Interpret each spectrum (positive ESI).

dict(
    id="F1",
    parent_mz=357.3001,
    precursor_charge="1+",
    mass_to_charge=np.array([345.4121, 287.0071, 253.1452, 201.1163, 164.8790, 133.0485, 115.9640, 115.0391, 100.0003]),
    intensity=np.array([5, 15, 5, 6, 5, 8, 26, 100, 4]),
    label=["", "", "", "", "", "C5H9O4+", "", "C5H7O3+", ""]
)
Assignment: Ion C21H41O4+, likely [M+H]+ of C21H40O4; structure open. (p = 0.96). RT = 1.2 min

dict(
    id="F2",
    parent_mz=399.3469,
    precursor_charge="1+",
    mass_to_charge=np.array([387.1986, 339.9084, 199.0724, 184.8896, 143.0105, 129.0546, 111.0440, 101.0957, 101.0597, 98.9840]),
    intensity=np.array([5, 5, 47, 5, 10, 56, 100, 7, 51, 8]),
    label=["", "", "", "", "", "C6H9O3+", "C6H7O2+", "C6H13O+", "C5H9O2+", ""]
)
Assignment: Ion C24H47O4+, likely [M+H]+ of C24H46O4; structure open. Class: Fatty Acyls. (p = 0.96). RT = 1.5 min.
Structure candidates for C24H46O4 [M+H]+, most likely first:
  16% bis(7-methyloctyl) hexanedioate, CC(C)CCCCCCOC(=O)CCCCC(=O)OCCCCCCC(C)C
  4% 6-octadecoxy-6-oxohexanoic acid, CCCCCCCCCCCCCCCCCCOC(=O)CCCCC(=O)O
  80% other

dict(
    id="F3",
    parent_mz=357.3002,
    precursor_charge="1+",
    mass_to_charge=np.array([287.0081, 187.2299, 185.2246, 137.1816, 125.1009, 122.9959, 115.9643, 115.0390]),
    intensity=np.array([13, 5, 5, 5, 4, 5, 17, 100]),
    label=["", "", "", "", "", "", "", "C5H7O3+"]
)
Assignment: Ion C21H41O4+, likely [M+H]+ of C21H40O4; structure open. (p = 0.96). RT = 2.2 min

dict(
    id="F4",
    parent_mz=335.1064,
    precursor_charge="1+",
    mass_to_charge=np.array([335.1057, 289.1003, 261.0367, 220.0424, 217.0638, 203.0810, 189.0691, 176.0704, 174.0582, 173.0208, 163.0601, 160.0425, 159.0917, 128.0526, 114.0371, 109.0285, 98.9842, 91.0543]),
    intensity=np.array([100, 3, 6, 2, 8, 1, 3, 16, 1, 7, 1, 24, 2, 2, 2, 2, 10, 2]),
    label=["precursor", "C15H17N2O2S+ loss of CH2O2", "", "C11H10NO2S+ loss of C5H9NO2", "C8H13N2O3S+ loss of C8H6O", "C11H11N2O2+ loss of C5H8O2S", "", "C10H10NO2+ loss of C6H9NO2S", "C7H12NO2S+ loss of C9H7NO2", "", "", "C6H10NO2S+ loss of C10H9NO2", "C10H11N2+ loss of C6H8O4S", "C6H10NS+", "C5H8NS+", "C6H5O2+", "", "C7H7+"]
)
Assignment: [M+H]+ of C16H18N2O4S: Penicillin G, CC1(C)SC2C(NC(=O)Cc3ccccc3)C(=O)N2C1C(=O)O, or an isomer much like it. (p = 0.95). RT = 2.6 min.
Structure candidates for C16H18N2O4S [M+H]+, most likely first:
  47% Penicillin G, CC1(C)SC2C(NC(=O)Cc3ccccc3)C(=O)N2C1C(=O)O
  53% other

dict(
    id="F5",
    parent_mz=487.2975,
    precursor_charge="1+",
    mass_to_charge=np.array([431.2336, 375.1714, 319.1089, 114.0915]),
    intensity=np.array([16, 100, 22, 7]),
    label=["C25H36O4P+ loss of C4H8", "C21H28O4P+ loss of C8H16", "C17H20O4P+ loss of C12H24", ""]
)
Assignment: Ion C29H44O4P+, likely [M+H]+ of C29H43O4P; structure open. Class: Organic phosphoric acids and derivatives. (p = 0.92). RT = 2.9 min.
Structure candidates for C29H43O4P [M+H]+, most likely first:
  32% CC(C)(C)c1cc2c(c(C(C)(C)C)c1)OP(=O)(O)Oc1c(cc(C(C)(C)C)cc1C(C)(C)C)C2
  4% CC(C)(C)c1ccc2c(C(C)(C)C)c1Cc1c(C(C)(C)C)ccc(c1C(C)(C)C)OP(=O)(O)O2
  4% COP1(=O)Oc2c(cc(C(C)(C)C)cc2C(C)(C)C)-c2cc(C(C)(C)C)cc(C(C)(C)C)c2O1
  4% CC(C)(C)c1cc2c(c(C(C)(C)C)c1)Cc1c(cc(C(C)(C)C)cc1C(C)(C)C)OP(=O)(O)O2
  56% other

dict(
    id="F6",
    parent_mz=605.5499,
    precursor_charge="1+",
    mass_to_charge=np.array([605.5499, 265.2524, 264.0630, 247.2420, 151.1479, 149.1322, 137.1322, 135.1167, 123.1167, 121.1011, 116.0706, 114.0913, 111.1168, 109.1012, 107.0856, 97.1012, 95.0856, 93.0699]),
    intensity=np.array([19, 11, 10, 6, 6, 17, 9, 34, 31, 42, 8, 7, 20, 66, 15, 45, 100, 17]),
    label=["precursor", "C18H33O+", "", "C18H31+", "C11H19+", "C11H17+", "C10H17+", "C10H15+", "C9H15+", "C9H13+", "", "", "C8H15+", "C8H13+", "C8H11+", "C7H13+", "C7H11+", "C7H9+"]
)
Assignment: Ion C39H73O4+, likely [M+H-H2O]+ of C39H74O5; structure open. (p = 0.93). RT = 2.9 min

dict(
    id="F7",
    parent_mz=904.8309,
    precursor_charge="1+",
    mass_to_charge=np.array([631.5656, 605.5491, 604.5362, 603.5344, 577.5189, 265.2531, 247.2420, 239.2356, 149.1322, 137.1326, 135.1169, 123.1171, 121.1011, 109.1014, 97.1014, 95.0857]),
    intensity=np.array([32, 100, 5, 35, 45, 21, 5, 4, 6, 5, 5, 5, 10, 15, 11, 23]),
    label=["C41H75O4+", "C39H73O4+", "", "C39H71O4+", "C37H69O4+", "C18H33O+", "C18H31+", "", "C11H17+", "C10H17+", "C10H15+", "C9H15+", "C9H13+", "C8H13+", "C7H13+", "C7H11+"]
)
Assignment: Lipid: TG 54:2 (C57H106O6, [M+NH4]+). RT = 3.1 min

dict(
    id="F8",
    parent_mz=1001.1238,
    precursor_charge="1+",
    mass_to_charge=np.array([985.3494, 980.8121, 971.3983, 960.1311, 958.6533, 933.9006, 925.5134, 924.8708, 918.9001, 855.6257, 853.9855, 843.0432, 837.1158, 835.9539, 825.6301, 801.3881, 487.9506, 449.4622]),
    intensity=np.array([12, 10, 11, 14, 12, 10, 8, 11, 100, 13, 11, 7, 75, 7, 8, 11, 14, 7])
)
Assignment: Unknown. RT = 3.2 min

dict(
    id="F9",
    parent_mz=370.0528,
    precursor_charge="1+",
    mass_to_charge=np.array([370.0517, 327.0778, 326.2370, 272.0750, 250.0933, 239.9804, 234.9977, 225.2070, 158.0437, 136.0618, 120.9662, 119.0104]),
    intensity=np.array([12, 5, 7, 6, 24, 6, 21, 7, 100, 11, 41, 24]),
    label=["precursor", "", "", "C10H11N5NaO3+ loss of H3PO4", "", "", "", "", "C5H5N5Na+", "C5H6N5+ protonated adenine", "", "C5H4NaO2+"]
)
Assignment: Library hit: adenosine 5'-monophosphate; C10H14N5O7P; [M+Na]+; O=P(O)(O)OCC1OC(n2cnc3c(N)ncnc32)C(O)C1O. RT = 3.5 min

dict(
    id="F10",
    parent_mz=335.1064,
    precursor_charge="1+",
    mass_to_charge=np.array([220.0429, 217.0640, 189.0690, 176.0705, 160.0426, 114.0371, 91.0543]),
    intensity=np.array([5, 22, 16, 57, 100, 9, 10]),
    label=["C11H10NO2S+ loss of C5H9NO2", "C8H13N2O3S+ loss of C8H6O", "", "C10H10NO2+ loss of C6H9NO2S", "C6H10NO2S+ loss of C10H9NO2", "C5H8NS+", "C7H7+ benzyl/tropylium"]
)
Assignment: Penicillin G, C16H18N2O4S, [M+H]+, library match (level 2). SMILES CC1(C)SC2C(NC(=O)Cc3ccccc3)C(=O)N2C1C(=O)O. RT = 3.7 min

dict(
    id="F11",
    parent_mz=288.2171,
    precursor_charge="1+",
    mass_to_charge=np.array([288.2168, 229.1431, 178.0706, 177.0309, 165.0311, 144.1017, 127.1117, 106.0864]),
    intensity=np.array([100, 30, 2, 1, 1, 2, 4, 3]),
    label=["precursor", "C12H21O4+ loss of C3H9N", "", "", "", "C7H14NO2+ loss of C8H16O2", "C8H15O+ loss of C7H15NO3", "C4H12NO2+ loss of C11H18O2"]
)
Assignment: Composition C15H30NO4+; not identified further. (p = 1.00). RT = 4.1 min

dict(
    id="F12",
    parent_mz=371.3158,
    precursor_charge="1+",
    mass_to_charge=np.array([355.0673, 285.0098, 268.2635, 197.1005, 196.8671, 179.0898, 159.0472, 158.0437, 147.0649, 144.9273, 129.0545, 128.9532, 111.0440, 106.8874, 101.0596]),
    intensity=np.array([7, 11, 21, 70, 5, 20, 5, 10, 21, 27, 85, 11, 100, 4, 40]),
    label=["", "", "", "", "", "", "", "", "C6H11O4+", "", "C6H9O3+", "", "C6H7O2+", "", "C5H9O2+"]
)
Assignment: Ion C22H43O4+, likely [M+H]+ of C22H42O4; structure open. Class: Fatty Acyls. (p = 0.98). RT = 5.7 min.
Structure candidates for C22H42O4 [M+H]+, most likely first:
  30% Dioctyl adipate, CCCCCCCCOC(=O)CCCCC(=O)OCCCCCCCC
  30% Di(2-ethylhexyl) adipate, CCCCC(CC)COC(=O)CCCCC(=O)OCC(CC)CCCC
  3% bis(6-methylheptyl) hexanedioate, CC(C)CCCCCOC(=O)CCCCC(=O)OCCCCCC(C)C
  37% other

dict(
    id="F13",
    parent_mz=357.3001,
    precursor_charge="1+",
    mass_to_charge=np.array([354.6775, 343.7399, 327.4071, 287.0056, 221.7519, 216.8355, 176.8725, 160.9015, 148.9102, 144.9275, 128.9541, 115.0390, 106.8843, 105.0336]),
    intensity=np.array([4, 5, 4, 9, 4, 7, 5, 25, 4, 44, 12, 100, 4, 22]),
    label=["", "", "", "", "", "", "", "", "", "", "", "C5H7O3+", "", "C7H5O+"]
)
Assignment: Ion C21H41O4+, likely [M+H]+ of C21H40O4; structure open. Class: Fatty Acyls. (p = 0.92). RT = 5.8 min

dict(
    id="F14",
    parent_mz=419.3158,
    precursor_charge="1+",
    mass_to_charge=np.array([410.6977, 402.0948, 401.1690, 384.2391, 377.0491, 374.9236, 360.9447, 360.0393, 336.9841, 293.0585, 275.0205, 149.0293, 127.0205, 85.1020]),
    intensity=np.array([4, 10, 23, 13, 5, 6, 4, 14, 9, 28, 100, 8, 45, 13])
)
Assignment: No annotation. RT = 6.1 min

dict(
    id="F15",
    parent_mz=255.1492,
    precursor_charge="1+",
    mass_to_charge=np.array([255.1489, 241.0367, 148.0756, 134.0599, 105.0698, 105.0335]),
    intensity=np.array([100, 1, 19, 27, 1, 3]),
    label=["precursor", "", "C9H10NO+ loss of C7H9N", "C8H8NO+ loss of C8H11N", "C8H9+ loss of C8H10N2O", "C7H5O+ loss of C9H14N2"]
)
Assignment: Tentative composition C16H19N2O+. (p = 0.69). RT = 6.3 min.
Structure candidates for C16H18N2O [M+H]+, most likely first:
  48% N,N-dimethyl-4-[4-(methylamino)benzoyl]aniline, CNc1ccc(C(=O)c2ccc(N(C)C)cc2)cc1
  52% other

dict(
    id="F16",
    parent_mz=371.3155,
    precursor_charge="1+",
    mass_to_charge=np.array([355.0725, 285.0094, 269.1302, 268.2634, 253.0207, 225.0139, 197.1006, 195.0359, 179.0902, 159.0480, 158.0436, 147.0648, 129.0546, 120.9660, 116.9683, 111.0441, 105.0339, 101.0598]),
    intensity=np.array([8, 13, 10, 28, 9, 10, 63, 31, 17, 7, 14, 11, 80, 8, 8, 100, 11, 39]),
    label=["", "", "", "", "", "", "", "", "", "", "", "C6H11O4+", "C6H9O3+", "", "", "C6H7O2+", "C7H5O+", "C5H9O2+"]
)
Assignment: Ion C22H43O4+, likely [M+H]+ of C22H42O4; structure open. Class: Fatty Acyls. (p = 0.98). RT = 6.7 min.
Structure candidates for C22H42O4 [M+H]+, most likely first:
  30% Dioctyl adipate, CCCCCCCCOC(=O)CCCCC(=O)OCCCCCCCC
  30% Di(2-ethylhexyl) adipate, CCCCC(CC)COC(=O)CCCCC(=O)OCC(CC)CCCC
  3% bis(6-methylheptyl) hexanedioate, CC(C)CCCCCOC(=O)CCCCC(=O)OCCCCCC(C)C
  37% other

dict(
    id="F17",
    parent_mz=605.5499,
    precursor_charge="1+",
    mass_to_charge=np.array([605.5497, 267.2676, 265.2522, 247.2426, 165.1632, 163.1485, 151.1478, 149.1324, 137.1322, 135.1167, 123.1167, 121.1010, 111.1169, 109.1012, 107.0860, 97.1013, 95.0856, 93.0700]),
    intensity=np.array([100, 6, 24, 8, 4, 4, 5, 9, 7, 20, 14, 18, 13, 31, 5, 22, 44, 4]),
    label=["precursor", "C18H35O+", "C18H33O+", "C18H31+", "C12H21+", "C12H19+", "C11H19+", "C11H17+", "C10H17+", "C10H15+", "C9H15+", "C9H13+", "C8H15+", "C8H13+", "C8H11+", "C7H13+", "C7H11+", "C7H9+"]
)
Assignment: Ion C39H73O4+, likely [M+H-H2O]+ of C39H74O5; structure open. (p = 0.94). RT = 6.8 min

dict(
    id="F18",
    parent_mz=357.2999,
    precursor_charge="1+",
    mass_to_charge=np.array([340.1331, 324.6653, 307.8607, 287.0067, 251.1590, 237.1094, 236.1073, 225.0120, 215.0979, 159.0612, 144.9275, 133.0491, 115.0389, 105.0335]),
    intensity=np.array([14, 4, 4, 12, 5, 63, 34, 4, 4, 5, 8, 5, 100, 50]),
    label=["", "", "", "", "", "", "", "", "", "", "", "C5H9O4+", "C5H7O3+", "C7H5O+"]
)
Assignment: Ion C21H41O4+, likely [M+H]+ of C21H40O4; structure open. (p = 0.96). RT = 7.2 min

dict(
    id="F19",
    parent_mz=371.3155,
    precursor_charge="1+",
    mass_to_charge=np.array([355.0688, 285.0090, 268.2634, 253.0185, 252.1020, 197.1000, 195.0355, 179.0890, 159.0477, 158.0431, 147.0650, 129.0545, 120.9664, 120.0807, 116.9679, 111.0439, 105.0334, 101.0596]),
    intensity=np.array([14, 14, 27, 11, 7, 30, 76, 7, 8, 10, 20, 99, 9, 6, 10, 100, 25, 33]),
    label=["", "", "", "", "", "", "", "", "", "", "C6H11O4+", "C6H9O3+", "", "", "", "C6H7O2+", "C7H5O+", "C5H9O2+"]
)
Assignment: Ion C22H43O4+, likely [M+H]+ of C22H42O4; structure open. (p = 0.97). RT = 7.7 min.
Structure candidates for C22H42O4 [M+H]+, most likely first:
  30% Dioctyl adipate, CCCCCCCCOC(=O)CCCCC(=O)OCCCCCCCC
  30% Di(2-ethylhexyl) adipate, CCCCC(CC)COC(=O)CCCCC(=O)OCC(CC)CCCC
  3% bis(6-methylheptyl) hexanedioate, CC(C)CCCCCOC(=O)CCCCC(=O)OCCCCCC(C)C
  37% other

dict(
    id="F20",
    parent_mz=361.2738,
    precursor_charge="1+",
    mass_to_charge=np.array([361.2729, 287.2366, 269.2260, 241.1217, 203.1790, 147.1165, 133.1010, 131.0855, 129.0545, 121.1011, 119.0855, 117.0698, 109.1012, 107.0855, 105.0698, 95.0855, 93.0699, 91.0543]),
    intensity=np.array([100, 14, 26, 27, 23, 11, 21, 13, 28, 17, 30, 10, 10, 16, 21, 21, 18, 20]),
    label=["precursor", "C20H31O+ loss of C3H6O2", "C20H29+ loss of C3H8O3", "", "C15H23+ loss of C8H14O3", "C11H15+", "C10H13+", "C10H11+", "C6H9O3+", "C9H13+", "C9H11+", "C9H9+", "C8H13+", "C8H11+", "C8H9+", "C7H11+", "C7H9+", "C7H7+"]
)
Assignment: Composition C23H37O3+; not identified further. (p = 1.00). RT = 10.4 min

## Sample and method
Species: Homo sapiens
Acquired on: LTQ Orbitrap Velos
Material: cultured lung cells, lipid extract
Method: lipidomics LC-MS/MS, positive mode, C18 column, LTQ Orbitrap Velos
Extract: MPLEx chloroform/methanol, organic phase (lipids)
Treatment: mock infection
Time: 36 h
Strain: Calu-3
Project: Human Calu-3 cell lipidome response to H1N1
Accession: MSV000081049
